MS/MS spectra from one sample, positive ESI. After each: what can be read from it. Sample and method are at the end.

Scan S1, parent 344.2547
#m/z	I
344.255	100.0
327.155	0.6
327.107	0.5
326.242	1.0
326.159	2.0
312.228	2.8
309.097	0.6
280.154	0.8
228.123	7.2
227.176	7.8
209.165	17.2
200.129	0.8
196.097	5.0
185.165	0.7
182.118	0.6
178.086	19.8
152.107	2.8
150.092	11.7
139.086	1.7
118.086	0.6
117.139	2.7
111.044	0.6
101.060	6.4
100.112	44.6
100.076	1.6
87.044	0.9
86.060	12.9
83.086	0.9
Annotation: Ion C17H34N3O4+, likely [M+H]+ of C17H33N3O4; structure open. Confidence 0.88. Eluted at 3.0 min.

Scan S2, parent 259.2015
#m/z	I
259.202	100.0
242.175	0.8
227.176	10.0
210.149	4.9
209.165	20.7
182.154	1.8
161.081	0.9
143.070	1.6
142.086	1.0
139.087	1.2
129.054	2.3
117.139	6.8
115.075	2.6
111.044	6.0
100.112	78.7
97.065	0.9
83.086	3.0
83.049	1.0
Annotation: Ion C13H27N2O3+, likely [M+H]+ of C13H26N2O3; structure open. Likely class: Fatty Acyls. Confidence 0.99. Eluted at 3.0 min.
Possible structures for C13H26N2O3 [M+H]+ (probability): 0.45 methyl 6-(6-aminohexylamino)-6-oxohexanoate, COC(=O)CCCCC(=O)NCCCCCCN; 0.18 7-(6-aminohexylamino)-7-oxoheptanoic acid, NCCCCCCNC(=O)CCCCCC(=O)O; 0.37 something else

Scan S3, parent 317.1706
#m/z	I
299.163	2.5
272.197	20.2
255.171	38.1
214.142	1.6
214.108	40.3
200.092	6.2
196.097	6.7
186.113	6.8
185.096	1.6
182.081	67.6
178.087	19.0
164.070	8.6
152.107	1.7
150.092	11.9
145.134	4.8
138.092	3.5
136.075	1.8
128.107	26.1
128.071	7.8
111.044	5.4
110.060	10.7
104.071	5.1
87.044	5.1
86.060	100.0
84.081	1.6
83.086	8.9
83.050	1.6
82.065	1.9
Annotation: Ion C14H25N2O6+, likely [M+H]+ of C14H24N2O6; structure open. Confidence 0.95. Eluted at 3.1 min.
Possible structures for C14H24N2O6 [M+H]+ (probability): 0.44 4-{5-[(3-carboxypropyl)carbamoyl]pentanamido}butanoic acid, O=C(O)CCCNC(=O)CCCCC(=O)NCCCC(=O)O; 0.56 something else

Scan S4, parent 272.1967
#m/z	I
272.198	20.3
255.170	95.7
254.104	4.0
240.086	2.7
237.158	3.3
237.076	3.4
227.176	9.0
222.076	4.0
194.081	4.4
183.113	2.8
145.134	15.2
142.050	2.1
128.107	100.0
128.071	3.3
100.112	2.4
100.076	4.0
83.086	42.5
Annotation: Composition C13H26N3O3+; not identified further. Likely class: Carboxylic acids and derivatives. Confidence 0.96. Eluted at 3.1 min.

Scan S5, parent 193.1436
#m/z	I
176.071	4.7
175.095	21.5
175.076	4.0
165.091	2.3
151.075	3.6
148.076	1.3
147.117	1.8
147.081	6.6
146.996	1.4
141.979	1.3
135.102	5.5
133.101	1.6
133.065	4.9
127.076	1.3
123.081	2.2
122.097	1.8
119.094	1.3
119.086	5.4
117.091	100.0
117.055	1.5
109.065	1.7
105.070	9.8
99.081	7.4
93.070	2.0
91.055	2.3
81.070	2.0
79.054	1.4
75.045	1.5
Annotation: Ion C9H21O4+, likely [M+H]+ of C9H20O4; structure open. Confidence 0.97. Eluted at 3.2 min.

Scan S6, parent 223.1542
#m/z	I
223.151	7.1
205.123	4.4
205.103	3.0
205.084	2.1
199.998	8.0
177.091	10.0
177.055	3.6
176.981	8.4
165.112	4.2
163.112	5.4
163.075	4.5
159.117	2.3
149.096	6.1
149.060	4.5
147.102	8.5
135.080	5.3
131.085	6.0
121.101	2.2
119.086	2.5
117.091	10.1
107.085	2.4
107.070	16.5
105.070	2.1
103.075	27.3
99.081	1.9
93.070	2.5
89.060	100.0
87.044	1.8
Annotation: Ion C10H23O5+, likely [M+H]+ of C10H22O5; structure open. Confidence 0.96. Eluted at 3.2 min.
Possible structures for C10H22O5 [M+H]+ (probability): 0.16 CC(O)COC(C)COCCOCCO (in silico); 0.08 2-[2-[2-(2-hydroxyethoxy)ethoxy]propoxy]propan-1-ol, CC(CO)OCC(C)OCCOCCO; 0.03 CC(CO)OC(C)COCCOCCO (in silico); 0.73 something else

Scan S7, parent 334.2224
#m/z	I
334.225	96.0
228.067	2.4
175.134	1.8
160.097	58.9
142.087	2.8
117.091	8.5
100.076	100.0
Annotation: Tentative composition C16H32NO6+. Another ion of the same compound would help confirm this. Confidence 0.66. Eluted at 3.3 min.

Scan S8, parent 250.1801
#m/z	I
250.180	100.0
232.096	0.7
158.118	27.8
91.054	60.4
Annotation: Ion C15H24NO2+, likely [M]+ of C15H24NO2; structure open. Confidence 0.91. Eluted at 3.4 min.
Possible structures (probability): 0.21 C[N+](C)(CCCCCC(=O)O)Cc1ccccc1 as [M]+ (in silico); 0.03 8-(benzylamino)octanoic acid, O=C(O)CCCCCCCNCc1ccccc1 as [M+H]+; 0.76 something else

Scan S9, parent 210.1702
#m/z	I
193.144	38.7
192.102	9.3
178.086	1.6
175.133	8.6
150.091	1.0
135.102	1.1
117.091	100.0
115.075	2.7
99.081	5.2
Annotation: Ion C9H24NO4+, likely [M+NH4]+ of C9H20O4; structure open. Confidence 0.99. Eluted at 3.4 min.
Possible structures for C9H20O4 [M+NH4]+ (probability): 0.12 1-[2-(2-hydroxypropoxy)propoxy]propan-2-ol, CC(O)COCC(C)OCC(C)O; 0.08 3-[3-(3-hydroxypropoxy)propoxy]propan-1-ol, OCCCOCCCOCCCO; 0.80 something else

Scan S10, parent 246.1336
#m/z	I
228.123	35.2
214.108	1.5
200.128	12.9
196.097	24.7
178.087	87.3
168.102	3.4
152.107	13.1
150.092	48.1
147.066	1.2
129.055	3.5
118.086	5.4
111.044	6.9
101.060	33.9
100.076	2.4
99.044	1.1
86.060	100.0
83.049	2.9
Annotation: Ion C11H20NO5+, likely [M+H]+ of C11H19NO5; structure open. Confidence 0.99. Eluted at 3.4 min.
Possible structures for C11H19NO5 [M+H]+ (probability): 0.17 6-[(4-methoxy-4-oxobutyl)amino]-6-oxohexanoic acid, COC(=O)CCCNC(=O)CCCCC(=O)O; 0.83 something else

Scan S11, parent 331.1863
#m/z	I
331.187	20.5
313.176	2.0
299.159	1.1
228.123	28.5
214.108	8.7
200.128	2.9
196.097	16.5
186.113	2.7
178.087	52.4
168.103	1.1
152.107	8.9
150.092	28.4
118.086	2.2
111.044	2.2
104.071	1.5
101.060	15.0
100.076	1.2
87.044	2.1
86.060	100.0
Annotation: Ion C15H27N2O6+, likely [M+H]+ of C15H26N2O6; structure open. Confidence 0.99. Eluted at 3.4 min.
Possible structures for C15H26N2O6 [M+H]+ (probability): 0.10 O=C(O)CCCNC(=O)CCCCCC(=O)NCCCC(=O)O; 0.90 something else

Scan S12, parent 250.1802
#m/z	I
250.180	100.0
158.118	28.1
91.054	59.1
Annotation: Ion C15H24NO2+, likely [M]+ of C15H24NO2; structure open. Confidence 0.91. Eluted at 3.5 min.
Possible structures (probability): 0.21 C[N+](C)(CCCCCC(=O)O)Cc1ccccc1 as [M]+ (in silico); 0.03 8-(benzylamino)octanoic acid, O=C(O)CCCCCCCNCc1ccccc1 as [M+H]+; 0.76 something else

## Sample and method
Organism: Pseudo-nitzschia subpacifica
Mass spectrometer: Q-Exactive
Sample: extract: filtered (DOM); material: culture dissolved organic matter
Dataset: Pseudonitzschia Metabolomes
Accession: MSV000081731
